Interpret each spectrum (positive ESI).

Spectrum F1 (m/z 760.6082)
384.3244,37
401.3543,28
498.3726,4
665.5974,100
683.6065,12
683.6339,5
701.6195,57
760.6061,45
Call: Unassigned. Eluted at 10.3 min.

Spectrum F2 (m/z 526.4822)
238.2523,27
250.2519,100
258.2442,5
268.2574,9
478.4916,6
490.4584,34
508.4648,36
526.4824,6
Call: Ion formula C32H64NO4+; adduct and structure open. Eluted at 10.4 min.

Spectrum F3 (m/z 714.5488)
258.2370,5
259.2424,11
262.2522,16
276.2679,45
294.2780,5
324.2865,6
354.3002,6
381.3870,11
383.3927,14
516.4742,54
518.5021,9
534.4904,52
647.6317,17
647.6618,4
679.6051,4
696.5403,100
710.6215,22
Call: Ion C40H76NO9+, likely [M+H]+ of C40H75NO9; structure open. Eluted at 10.5 min.

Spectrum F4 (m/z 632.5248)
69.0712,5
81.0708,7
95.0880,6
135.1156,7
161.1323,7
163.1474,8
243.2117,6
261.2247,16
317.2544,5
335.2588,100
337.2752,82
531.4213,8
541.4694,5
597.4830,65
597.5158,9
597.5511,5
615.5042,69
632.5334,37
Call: DG 18:2_18:3, C39H66O5, [M+NH4]+; diacylglycerol by its class-specific fragments. Eluted at 10.7 min.

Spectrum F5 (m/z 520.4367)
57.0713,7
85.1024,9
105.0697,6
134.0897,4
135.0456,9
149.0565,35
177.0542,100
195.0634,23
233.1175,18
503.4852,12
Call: Ion C32H58NO4+, likely [M+NH4]+ of C32H54O4; structure open. Eluted at 10.7 min.

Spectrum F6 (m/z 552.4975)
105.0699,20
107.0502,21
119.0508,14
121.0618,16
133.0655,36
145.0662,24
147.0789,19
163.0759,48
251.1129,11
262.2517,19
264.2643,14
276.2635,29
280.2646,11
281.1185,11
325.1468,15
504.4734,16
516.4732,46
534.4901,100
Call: Best ion formula, uncertain: C34H66NO4+. Eluted at 10.7 min.

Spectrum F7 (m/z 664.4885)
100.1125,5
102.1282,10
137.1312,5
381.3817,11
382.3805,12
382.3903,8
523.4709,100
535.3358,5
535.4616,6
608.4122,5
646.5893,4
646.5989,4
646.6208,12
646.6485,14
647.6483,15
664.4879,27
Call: Level 3: PE 30:0 | C35H70NO8P | [M+H]+. Eluted at 10.7 min.

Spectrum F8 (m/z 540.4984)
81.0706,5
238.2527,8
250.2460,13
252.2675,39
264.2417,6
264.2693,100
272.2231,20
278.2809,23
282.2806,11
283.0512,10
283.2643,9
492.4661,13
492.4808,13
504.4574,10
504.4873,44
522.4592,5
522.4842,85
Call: Ion formula C33H66NO4+; adduct and structure open. Eluted at 10.8 min.

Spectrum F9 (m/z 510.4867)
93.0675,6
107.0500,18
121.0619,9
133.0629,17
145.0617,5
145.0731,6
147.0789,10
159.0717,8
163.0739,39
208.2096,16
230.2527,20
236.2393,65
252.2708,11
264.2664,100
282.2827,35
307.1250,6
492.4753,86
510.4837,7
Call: Fragments are those of a ceramide. Mass fits Cer 32:1;O2, C32H63NO3, as [M+H]+. Eluted at 10.8 min.

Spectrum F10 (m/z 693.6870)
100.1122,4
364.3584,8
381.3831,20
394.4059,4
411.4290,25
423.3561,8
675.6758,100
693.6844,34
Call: Best ion formula, uncertain: C44H89N2O3+. Eluted at 10.9 min.

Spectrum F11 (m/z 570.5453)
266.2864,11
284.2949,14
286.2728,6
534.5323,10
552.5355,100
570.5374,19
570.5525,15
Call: Lipid Cer 35:0;O3 (C35H71NO4, [M+H]+); chains and positions are not fixed. Eluted at 11.0 min.

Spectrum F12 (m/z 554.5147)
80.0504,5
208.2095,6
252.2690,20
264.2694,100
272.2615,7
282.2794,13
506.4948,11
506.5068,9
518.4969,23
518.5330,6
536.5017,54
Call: Ion C34H68NO4+, likely [M+H]+ of C34H67NO4; structure open. Eluted at 11.1 min.

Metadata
Source given for the study: unidentified soil organisms
Acquired on: TripleTOF 5600
Method: positive mode, TripleTOF 5600
Material: soil
Project: Nitrogen deposition soil samples
